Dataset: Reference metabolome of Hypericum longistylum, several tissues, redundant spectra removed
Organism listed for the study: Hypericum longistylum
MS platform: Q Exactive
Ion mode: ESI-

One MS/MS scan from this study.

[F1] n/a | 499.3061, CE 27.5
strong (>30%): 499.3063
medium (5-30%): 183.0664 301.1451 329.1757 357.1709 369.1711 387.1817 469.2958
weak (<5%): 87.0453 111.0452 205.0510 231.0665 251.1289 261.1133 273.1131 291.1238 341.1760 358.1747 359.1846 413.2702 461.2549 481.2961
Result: C30H43O6-; most likely C30H44O6 as [M-H]-. No structure assigned. (p = 0.99).
Possible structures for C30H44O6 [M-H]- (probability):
- CC(C)=CCC1(CC=C(C)C)C(=O)C(C(=O)C(C)C)=C(O)C2(CC3C(CCC3(C)O)C(C)(O)C2)C1=O 0.39
- CC(C)=CCC1(CC=C(C)C)C(=O)C(C(=O)C(C)C)=C(O)C(C2CC3(C(C)(C)O)CCC2(C)O3)=C1O 0.17
- none of these 0.44
Assigned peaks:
- 499.3063: precursor
- 481.2961: C30H41O5-
- 469.2958: C29H41O5-
- 413.2702: C26H37O4-
- 387.1817: C22H27O6-
- 369.1711: C22H25O5-
- 357.1709: C21H25O5-
- 341.1760: C21H25O4-
- 329.1757: C20H25O4-
- 301.1451: C18H21O4-
- 291.1238: C16H19O5-
- 273.1131: C16H17O4-
- 261.1133: C15H17O4-
- 251.1289: C14H19O4-
- 231.0665: C13H11O4-
- 205.0510: C11H9O4-
- 183.0664: C9H11O4-
- 111.0452: C6H7O2-
- 87.0453: C4H7O2-
